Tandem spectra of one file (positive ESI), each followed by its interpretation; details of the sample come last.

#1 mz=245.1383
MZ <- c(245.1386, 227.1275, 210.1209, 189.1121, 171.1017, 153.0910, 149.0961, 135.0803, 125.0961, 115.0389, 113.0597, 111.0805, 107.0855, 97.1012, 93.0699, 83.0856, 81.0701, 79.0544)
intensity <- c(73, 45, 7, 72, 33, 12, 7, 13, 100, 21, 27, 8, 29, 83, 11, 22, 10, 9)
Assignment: Ion formula C12H21O5+; adduct and structure open. RT 304 s.
Peak formulas, by exact mass: m/z 79.0544 C6H7+; m/z 81.0701 C6H9+; m/z 83.0856 C6H11+; m/z 93.0699 C7H9+; m/z 97.1012 C7H13+; m/z 107.0855 C8H11+; m/z 111.0805 C7H11O+; m/z 113.0597 C6H9O2+; m/z 115.0389 C5H7O3+; m/z 125.0961 C8H13O+; m/z 135.0803 C9H11O+; m/z 149.0961 C10H13O+ (loss of C2H8O4); m/z 153.0910 C9H13O2+ (loss of C3H8O3); m/z 171.1017 C9H15O3+ (loss of C3H6O2); m/z 189.1121 C9H17O4+ (loss of C3H4O); m/z 227.1275 C12H19O4+ (loss of H2O); m/z 245.1386 precursor

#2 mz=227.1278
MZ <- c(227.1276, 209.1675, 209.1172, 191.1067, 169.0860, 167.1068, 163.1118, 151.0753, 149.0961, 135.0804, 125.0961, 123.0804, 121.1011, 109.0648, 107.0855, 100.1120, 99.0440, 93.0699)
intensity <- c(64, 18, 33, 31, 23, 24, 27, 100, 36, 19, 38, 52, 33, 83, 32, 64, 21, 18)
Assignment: Ion formula C12H19O4+; adduct and structure open. RT 304 s.
Peak formulas, by exact mass: m/z 93.0699 C7H9+; m/z 99.0440 C5H7O2+; m/z 107.0855 C8H11+; m/z 109.0648 C7H9O+; m/z 123.0804 C8H11O+; m/z 125.0961 C8H13O+; m/z 135.0804 C9H11O+ (loss of C3H8O3); m/z 149.0961 C10H13O+ (loss of C2H6O3); m/z 151.0753 C9H11O2+ (loss of C3H8O2); m/z 163.1118 C11H15O+ (loss of CH2O2 + H2O); m/z 167.1068 C10H15O2+ (loss of C2H4O2); m/z 169.0860 C9H13O3+ (loss of C3H6O); m/z 191.1067 C12H15O2+ (loss of 2 H2O); m/z 209.1172 C12H17O3+ (loss of H2O); m/z 227.1276 precursor

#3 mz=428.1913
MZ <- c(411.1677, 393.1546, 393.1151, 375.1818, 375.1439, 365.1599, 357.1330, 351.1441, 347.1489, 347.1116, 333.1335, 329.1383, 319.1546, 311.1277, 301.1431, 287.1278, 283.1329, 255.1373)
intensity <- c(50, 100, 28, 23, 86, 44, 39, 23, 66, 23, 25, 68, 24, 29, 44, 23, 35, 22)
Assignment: Likely formula C20H26O9 ([M+NH4]+, ion C20H30NO9+). RT 305 s.
Peak formulas, by exact mass: m/z 255.1373 C17H19O2+; m/z 283.1329 C18H19O3+; m/z 287.1278 C17H19O4+; m/z 301.1431 C18H21O4+; m/z 311.1277 C19H19O4+; m/z 319.1546 C18H23O5+; m/z 329.1383 C19H21O5+ (loss of CH9NO4); m/z 333.1335 C18H21O6+ (loss of C2H9NO3); m/z 347.1489 C19H23O6+ (loss of CH7NO3); m/z 351.1441 C18H23O7+ (loss of C2H7NO2); m/z 357.1330 C20H21O6+ (loss of H9NO3); m/z 365.1599 C19H25O7+ (loss of CH5NO2); m/z 375.1439 C20H23O7+ (loss of 2 H2O + NH3); m/z 393.1546 C20H25O8+ (loss of H2O + NH3)

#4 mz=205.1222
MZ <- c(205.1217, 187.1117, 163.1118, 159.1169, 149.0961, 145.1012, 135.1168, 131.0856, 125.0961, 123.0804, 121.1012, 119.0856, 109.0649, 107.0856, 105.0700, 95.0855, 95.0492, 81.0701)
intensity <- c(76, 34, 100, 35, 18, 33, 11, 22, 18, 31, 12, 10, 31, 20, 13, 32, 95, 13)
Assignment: Ion formula C13H17O2+; adduct and structure open. RT 306 s.
Peak formulas, by exact mass: m/z 81.0701 C6H9+; m/z 95.0492 C6H7O+; m/z 95.0855 C7H11+; m/z 105.0700 C8H9+; m/z 107.0856 C8H11+ (loss of C5H6O2); m/z 109.0649 C7H9O+ (loss of C6H8O); m/z 119.0856 C9H11+ (loss of C4H6O2); m/z 123.0804 C8H11O+ (loss of C5H6O); m/z 125.0961 C8H13O+ (loss of C5H4O); m/z 131.0856 C10H11+ (loss of C3H6O2); m/z 135.1168 C10H15+ (loss of C3H2O2); m/z 145.1012 C11H13+ (loss of C2H4O2); m/z 149.0961 C10H13O+ (loss of C3H4O); m/z 159.1169 C12H15+ (loss of CH2O2); m/z 163.1118 C11H15O+ (loss of C2H2O); m/z 187.1117 C13H15O+ (loss of H2O); m/z 205.1217 precursor

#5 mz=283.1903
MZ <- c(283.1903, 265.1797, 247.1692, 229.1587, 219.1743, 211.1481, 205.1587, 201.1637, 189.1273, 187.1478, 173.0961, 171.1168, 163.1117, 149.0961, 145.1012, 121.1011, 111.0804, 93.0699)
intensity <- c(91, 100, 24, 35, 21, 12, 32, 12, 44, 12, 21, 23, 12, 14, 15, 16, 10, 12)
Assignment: Likely formula C16H26O4 ([M+H]+, ion C16H27O4+). RT 309 s.
Peak formulas, by exact mass: m/z 93.0699 C7H9+; m/z 111.0804 C7H11O+; m/z 145.1012 C11H13+; m/z 149.0961 C10H13O+; m/z 163.1117 C11H15O+; m/z 171.1168 C13H15+; m/z 187.1478 C14H19+ (loss of C2H8O4); m/z 189.1273 C13H17O+ (loss of C3H10O3); m/z 201.1637 C15H21+ (loss of CH6O4); m/z 205.1587 C14H21O+ (loss of C2H6O3); m/z 211.1481 C16H19+ (loss of H8O4); m/z 219.1743 C15H23O+ (loss of CH2O2 + H2O); m/z 229.1587 C16H21O+ (loss of 3 H2O); m/z 247.1692 C16H23O2+ (loss of 2 H2O); m/z 265.1797 C16H25O3+ (loss of H2O); m/z 283.1903 precursor

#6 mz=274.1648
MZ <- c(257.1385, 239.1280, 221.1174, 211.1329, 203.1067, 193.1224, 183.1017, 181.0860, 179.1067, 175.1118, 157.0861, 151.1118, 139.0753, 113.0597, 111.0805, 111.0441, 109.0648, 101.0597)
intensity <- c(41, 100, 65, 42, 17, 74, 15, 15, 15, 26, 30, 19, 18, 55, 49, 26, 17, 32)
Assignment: Likely formula C13H20O5 ([M+NH4]+, ion C13H24NO5+). RT 310 s.
Peak formulas, by exact mass: m/z 101.0597 C5H9O2+; m/z 109.0648 C7H9O+; m/z 111.0441 C6H7O2+; m/z 111.0805 C7H11O+; m/z 113.0597 C6H9O2+; m/z 139.0753 C8H11O2+; m/z 151.1118 C10H15O+; m/z 157.0861 C8H13O3+; m/z 175.1118 C12H15O+ (loss of CH9NO4); m/z 179.1067 C11H15O2+ (loss of C2H9NO3); m/z 181.0860 C10H13O3+ (loss of C3H11NO2); m/z 183.1017 C10H15O3+ (loss of C3H9NO2); m/z 193.1224 C12H17O2+ (loss of CH7NO3); m/z 203.1067 C13H15O2+ (loss of H9NO3); m/z 211.1329 C12H19O3+ (loss of CH5NO2); m/z 221.1174 C13H17O3+ (loss of 2 H2O + NH3); m/z 239.1280 C13H19O4+ (loss of H2O + NH3); m/z 257.1385 C13H21O5+ (loss of NH3)
Chance of each structure for C13H20O5 [M+NH4]+: CC1CC(C)(C2OC(=O)C(C)C(O)C2C)OC1=O, p=0.37; CC(=O)C1(C)CC2(O)CC(C)(C(C)=O)OC2(C)O1, p=0.08; none of these, p=0.55

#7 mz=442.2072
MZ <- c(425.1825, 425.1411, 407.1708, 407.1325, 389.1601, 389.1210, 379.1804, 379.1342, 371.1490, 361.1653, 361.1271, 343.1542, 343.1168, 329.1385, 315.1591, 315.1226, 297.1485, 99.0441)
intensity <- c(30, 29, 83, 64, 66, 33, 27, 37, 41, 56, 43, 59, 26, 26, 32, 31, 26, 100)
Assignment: Likely formula C21H28O9 ([M+NH4]+, ion C21H32NO9+). RT 311 s.
Peak formulas, by exact mass: m/z 99.0441 C5H7O2+; m/z 297.1485 C19H21O3+; m/z 315.1226 C18H19O5+; m/z 315.1591 C19H23O4+; m/z 329.1385 C19H21O5+; m/z 343.1168 C19H19O6+ (loss of C2H13NO3); m/z 343.1542 C20H23O5+ (loss of CH9NO4); m/z 361.1653 C20H25O6+ (loss of CH7NO3); m/z 371.1490 C21H23O6+ (loss of H9NO3); m/z 389.1601 C21H25O7+ (loss of 2 H2O + NH3); m/z 407.1708 C21H27O8+ (loss of H2O + NH3)

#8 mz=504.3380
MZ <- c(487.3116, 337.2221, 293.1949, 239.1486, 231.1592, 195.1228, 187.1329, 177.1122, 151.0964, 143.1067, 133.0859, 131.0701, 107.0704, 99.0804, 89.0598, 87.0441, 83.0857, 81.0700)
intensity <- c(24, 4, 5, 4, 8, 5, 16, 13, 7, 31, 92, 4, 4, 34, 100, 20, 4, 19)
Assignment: Likely formula C22H46O11 ([M+NH4]+, ion C22H50NO11+). Class: Organooxygen compounds. RT 311 s.
Peak formulas, by exact mass: m/z 81.0700 C6H9+; m/z 83.0857 C6H11+; m/z 87.0441 C4H7O2+; m/z 89.0598 C4H9O2+; m/z 99.0804 C6H11O+; m/z 133.0859 C6H13O3+; m/z 143.1067 C8H15O2+; m/z 151.0964 C6H15O4+; m/z 177.1122 C8H17O4+; m/z 187.1329 C10H19O3+; m/z 195.1228 C8H19O5+; m/z 231.1592 C12H23O4+; m/z 239.1486 C10H23O6+; m/z 487.3116 C22H47O11+ (loss of NH3)

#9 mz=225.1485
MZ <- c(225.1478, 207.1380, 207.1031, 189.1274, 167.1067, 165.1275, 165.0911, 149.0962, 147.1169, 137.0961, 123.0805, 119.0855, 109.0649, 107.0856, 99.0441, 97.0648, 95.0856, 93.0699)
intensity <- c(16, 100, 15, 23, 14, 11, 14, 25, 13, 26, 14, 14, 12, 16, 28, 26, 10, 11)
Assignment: Likely formula C13H20O3 ([M+H]+, ion C13H21O3+). RT 314 s.
Peak formulas, by exact mass: m/z 93.0699 C7H9+; m/z 95.0856 C7H11+; m/z 97.0648 C6H9O+; m/z 99.0441 C5H7O2+; m/z 107.0856 C8H11+; m/z 109.0649 C7H9O+; m/z 119.0855 C9H11+; m/z 123.0805 C8H11O+; m/z 137.0961 C9H13O+ (loss of C4H8O2); m/z 147.1169 C11H15+ (loss of C2H6O3); m/z 149.0962 C10H13O+ (loss of C3H8O2); m/z 165.0911 C10H13O2+ (loss of C3H8O); m/z 165.1275 C11H17O+ (loss of C2H4O2); m/z 167.1067 C10H15O2+ (loss of C3H6O); m/z 189.1274 C13H17O+ (loss of 2 H2O); m/z 207.1380 C13H19O2+ (loss of H2O); m/z 225.1478 precursor

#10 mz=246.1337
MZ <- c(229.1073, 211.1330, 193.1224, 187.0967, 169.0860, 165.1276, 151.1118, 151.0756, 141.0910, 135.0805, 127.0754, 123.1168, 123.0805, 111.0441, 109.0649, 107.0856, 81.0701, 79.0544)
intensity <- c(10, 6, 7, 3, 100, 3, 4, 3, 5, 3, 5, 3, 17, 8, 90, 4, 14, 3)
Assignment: Likely formula C11H16O5 ([M+NH4]+, ion C11H20NO5+). RT 314 s.
Peak formulas, by exact mass: m/z 81.0701 C6H9+; m/z 109.0649 C7H9O+; m/z 111.0441 C6H7O2+; m/z 123.0805 C8H11O+; m/z 127.0754 C7H11O2+; m/z 141.0910 C8H13O2+; m/z 169.0860 C9H13O3+ (loss of C2H7NO2); m/z 229.1073 C11H17O5+ (loss of NH3)

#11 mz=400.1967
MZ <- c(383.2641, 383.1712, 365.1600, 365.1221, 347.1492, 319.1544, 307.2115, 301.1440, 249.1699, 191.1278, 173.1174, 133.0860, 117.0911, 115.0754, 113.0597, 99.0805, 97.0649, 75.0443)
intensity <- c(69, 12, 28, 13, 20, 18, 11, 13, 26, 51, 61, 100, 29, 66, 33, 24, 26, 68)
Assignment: Likely formula C19H26O8 ([M+NH4]+, ion C19H30NO8+). RT 316 s.
Peak formulas, by exact mass: m/z 75.0443 C3H7O2+; m/z 97.0649 C6H9O+; m/z 99.0805 C6H11O+; m/z 113.0597 C6H9O2+; m/z 115.0754 C6H11O2+; m/z 117.0911 C6H13O2+; m/z 133.0860 C6H13O3+; m/z 173.1174 C9H17O3+; m/z 191.1278 C9H19O4+; m/z 249.1699 C12H25O5+; m/z 301.1440 C18H21O4+ (loss of CH9NO4); m/z 319.1544 C18H23O5+ (loss of CH7NO3); m/z 347.1492 C19H23O6+ (loss of 2 H2O + NH3); m/z 365.1600 C19H25O7+ (loss of H2O + NH3); m/z 383.1712 C19H27O8+ (loss of NH3)

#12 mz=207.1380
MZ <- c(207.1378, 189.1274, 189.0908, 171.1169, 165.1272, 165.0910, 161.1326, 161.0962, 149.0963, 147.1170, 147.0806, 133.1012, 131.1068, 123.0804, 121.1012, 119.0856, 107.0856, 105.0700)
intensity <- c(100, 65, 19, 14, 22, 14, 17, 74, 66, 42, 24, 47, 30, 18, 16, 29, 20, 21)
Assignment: Ion formula C13H19O2+; adduct and structure open. RT 317 s.
Peak formulas, by exact mass: m/z 105.0700 C8H9+; m/z 107.0856 C8H11+; m/z 119.0856 C9H11+ (loss of C4H8O2); m/z 123.0804 C8H11O+ (loss of C5H8O); m/z 131.1068 C7H15O2+ (loss of C6H4); m/z 133.1012 C10H13+ (loss of C3H6O2); m/z 147.0806 C10H11O+ (loss of C3H8O); m/z 147.1170 C11H15+ (loss of C2H4O2); m/z 149.0963 C10H13O+ (loss of C3H6O); m/z 161.0962 C11H13O+ (loss of C2H6O); m/z 161.1326 C12H17+ (loss of CH2O2); m/z 165.0910 C10H13O2+ (loss of C3H6); m/z 165.1272 C11H17O+ (loss of C2H2O); m/z 171.1169 C13H15+ (loss of 2 H2O); m/z 189.1274 C13H17O+ (loss of H2O); m/z 207.1378 precursor

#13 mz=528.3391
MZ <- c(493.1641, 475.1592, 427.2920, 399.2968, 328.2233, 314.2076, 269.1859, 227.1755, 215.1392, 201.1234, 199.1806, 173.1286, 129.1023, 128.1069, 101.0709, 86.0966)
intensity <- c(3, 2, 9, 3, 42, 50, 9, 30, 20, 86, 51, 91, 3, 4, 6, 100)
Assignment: Likely formula C25H45N5O7 ([M+H]+, ion C25H46N5O7+). Class: Carboxylic acids and derivatives. RT 318 s.
Peak formulas, by exact mass: m/z 86.0966 C5H12N+; m/z 101.0709 C4H9N2O+; m/z 173.1286 C8H17N2O2+; m/z 199.1806 C11H23N2O+; m/z 201.1234 C9H17N2O3+; m/z 215.1392 C10H19N2O3+; m/z 227.1755 C12H23N2O2+; m/z 269.1859 C14H25N2O3+; m/z 314.2076 C15H28N3O4+; m/z 328.2233 C16H30N3O4+; m/z 427.2920 C21H39N4O5+

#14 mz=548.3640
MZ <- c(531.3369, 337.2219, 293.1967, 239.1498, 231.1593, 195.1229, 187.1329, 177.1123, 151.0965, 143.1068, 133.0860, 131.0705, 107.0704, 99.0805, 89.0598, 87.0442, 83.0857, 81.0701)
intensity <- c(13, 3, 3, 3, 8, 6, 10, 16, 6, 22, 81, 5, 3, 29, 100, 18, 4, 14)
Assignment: Likely formula C24H50O12 ([M+NH4]+, ion C24H54NO12+). Class: Organooxygen compounds. RT 321 s.
Peak formulas, by exact mass: m/z 81.0701 C6H9+; m/z 87.0442 C4H7O2+; m/z 89.0598 C4H9O2+; m/z 99.0805 C6H11O+; m/z 131.0705 C6H11O3+; m/z 133.0860 C6H13O3+; m/z 143.1068 C8H15O2+; m/z 151.0965 C6H15O4+; m/z 177.1123 C8H17O4+; m/z 187.1329 C10H19O3+; m/z 195.1229 C8H19O5+; m/z 231.1593 C12H23O4+; m/z 531.3369 C24H51O12+ (loss of NH3)

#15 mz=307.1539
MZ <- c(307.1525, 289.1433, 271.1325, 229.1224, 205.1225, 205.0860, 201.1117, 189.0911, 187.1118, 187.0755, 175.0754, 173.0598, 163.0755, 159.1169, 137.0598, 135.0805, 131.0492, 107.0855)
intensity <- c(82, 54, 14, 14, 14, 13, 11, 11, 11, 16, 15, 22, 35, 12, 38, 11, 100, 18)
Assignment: Ion formula C17H23O5+; adduct and structure open. RT 322 s.
Peak formulas, by exact mass: m/z 107.0855 C8H11+; m/z 131.0492 C9H7O+; m/z 135.0805 C9H11O+; m/z 137.0598 C8H9O2+; m/z 159.1169 C12H15+; m/z 163.0755 C10H11O2+; m/z 173.0598 C11H9O2+; m/z 175.0754 C11H11O2+; m/z 187.0755 C12H11O2+; m/z 187.1118 C13H15O+; m/z 189.0911 C12H13O2+; m/z 201.1117 C10H17O4+; m/z 205.0860 C12H13O3+; m/z 205.1225 C13H17O2+; m/z 229.1224 C15H17O2+ (loss of C2H6O3); m/z 271.1325 C17H19O3+ (loss of 2 H2O); m/z 289.1433 C17H21O4+ (loss of H2O); m/z 307.1525 precursor

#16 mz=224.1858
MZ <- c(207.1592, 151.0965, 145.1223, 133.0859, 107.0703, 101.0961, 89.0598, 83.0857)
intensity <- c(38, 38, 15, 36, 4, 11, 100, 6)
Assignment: Best structure, with high confidence: Triethylene glycol monobutyl ether, CCCCOCCOCCOCCO (C10H22O4, [M+NH4]+). Class: Organooxygen compounds. RT 323 s.
Peak formulas, by exact mass: m/z 83.0857 C6H11+; m/z 89.0598 C4H9O2+ from *CCOCCO; m/z 101.0961 C6H13O+ from *CCOCCCC; m/z 145.1223 C8H17O2+ from *CCOCCOCCCC; m/z 151.0965 C6H15O4+ from *OCCOCCOCCO; m/z 207.1592 C10H23O4+ (loss of NH3)
Chance of each structure for C10H22O4 [M+NH4]+: Triethylene glycol monobutyl ether, CCCCOCCOCCOCCO, p=0.96; none of these, p=0.04

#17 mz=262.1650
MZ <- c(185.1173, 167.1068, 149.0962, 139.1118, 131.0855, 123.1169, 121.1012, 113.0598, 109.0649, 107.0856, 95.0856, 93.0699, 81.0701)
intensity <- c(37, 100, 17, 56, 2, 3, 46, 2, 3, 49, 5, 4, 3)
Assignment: Ion formula C12H24NO5+; adduct and structure open. RT 325 s.
Peak formulas, by exact mass: m/z 93.0699 C7H9+; m/z 95.0856 C7H11+; m/z 107.0856 C8H11+; m/z 139.1118 C9H15O+; m/z 149.0962 C10H13O+; m/z 167.1068 C10H15O2+ (loss of C2H9NO3); m/z 185.1173 C10H17O3+ (loss of C2H7NO2)

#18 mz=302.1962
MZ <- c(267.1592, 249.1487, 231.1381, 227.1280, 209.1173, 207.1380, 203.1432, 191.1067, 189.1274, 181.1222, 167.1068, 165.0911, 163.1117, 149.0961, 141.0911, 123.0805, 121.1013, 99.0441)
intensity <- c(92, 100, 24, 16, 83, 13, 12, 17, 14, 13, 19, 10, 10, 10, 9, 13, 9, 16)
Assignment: Ion formula C15H28NO5+; adduct and structure open. RT 327 s.
Peak formulas, by exact mass: m/z 99.0441 C5H7O2+; m/z 123.0805 C8H11O+; m/z 141.0911 C8H13O2+; m/z 149.0961 C10H13O+; m/z 163.1117 C11H15O+; m/z 165.0911 C10H13O2+; m/z 167.1068 C10H15O2+; m/z 181.1222 C11H17O2+; m/z 189.1274 C13H17O+; m/z 191.1067 C12H15O2+; m/z 203.1432 C14H19O+ (loss of CH9NO4); m/z 207.1380 C13H19O2+ (loss of C2H9NO3); m/z 209.1173 C12H17O3+ (loss of C3H11NO2); m/z 227.1280 C12H19O4+ (loss of C3H9NO); m/z 231.1381 C15H19O2+ (loss of H9NO3); m/z 249.1487 C15H21O3+ (loss of 2 H2O + NH3); m/z 267.1592 C15H23O4+ (loss of H2O + NH3)

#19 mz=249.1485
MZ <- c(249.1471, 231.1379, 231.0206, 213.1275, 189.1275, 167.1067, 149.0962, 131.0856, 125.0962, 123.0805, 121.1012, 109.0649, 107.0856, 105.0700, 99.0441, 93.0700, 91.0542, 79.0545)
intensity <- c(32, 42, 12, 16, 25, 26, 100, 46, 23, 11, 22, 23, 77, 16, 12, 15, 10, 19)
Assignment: Ion formula C15H21O3+; adduct and structure open. RT 327 s.
Peak formulas, by exact mass: m/z 79.0545 C6H7+; m/z 91.0542 C7H7+; m/z 93.0700 C7H9+; m/z 99.0441 C5H7O2+; m/z 105.0700 C8H9+; m/z 107.0856 C8H11+; m/z 109.0649 C7H9O+; m/z 123.0805 C8H11O+; m/z 125.0962 C8H13O+; m/z 131.0856 C10H11+; m/z 149.0962 C10H13O+; m/z 167.1067 C10H15O2+ (loss of C5H6O); m/z 189.1275 C13H17O+ (loss of C2H4O2); m/z 213.1275 C15H17O+ (loss of 2 H2O); m/z 231.1379 C15H19O2+ (loss of H2O); m/z 249.1471 precursor

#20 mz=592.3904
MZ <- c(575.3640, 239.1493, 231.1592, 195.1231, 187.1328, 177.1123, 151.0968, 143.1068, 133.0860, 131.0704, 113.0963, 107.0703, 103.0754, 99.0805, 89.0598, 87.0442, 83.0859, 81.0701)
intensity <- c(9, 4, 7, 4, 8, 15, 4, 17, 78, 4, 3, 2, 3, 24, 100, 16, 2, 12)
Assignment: Likely formula C26H54O13 ([M+NH4]+, ion C26H58NO13+). Class: Organooxygen compounds. RT 330 s.
Peak formulas, by exact mass: m/z 81.0701 C6H9+; m/z 87.0442 C4H7O2+; m/z 89.0598 C4H9O2+; m/z 99.0805 C6H11O+; m/z 133.0860 C6H13O3+; m/z 143.1068 C8H15O2+; m/z 151.0968 C6H15O4+; m/z 177.1123 C8H17O4+; m/z 187.1328 C10H19O3+; m/z 195.1231 C8H19O5+; m/z 231.1592 C12H23O4+; m/z 575.3640 C26H55O13+ (loss of NH3)

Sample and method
Source given for the study: environmental samples
MS platform: Q Exactive
Study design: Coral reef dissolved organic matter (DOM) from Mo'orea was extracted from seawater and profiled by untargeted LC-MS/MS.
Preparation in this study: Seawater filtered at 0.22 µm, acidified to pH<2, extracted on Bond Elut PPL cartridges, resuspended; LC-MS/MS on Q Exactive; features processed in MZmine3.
Material: seawater DOM (PPL extract)
Setting: coral reef, Mo'orea
Method: Q Exactive LC-MS/MS, PPL extract
Study: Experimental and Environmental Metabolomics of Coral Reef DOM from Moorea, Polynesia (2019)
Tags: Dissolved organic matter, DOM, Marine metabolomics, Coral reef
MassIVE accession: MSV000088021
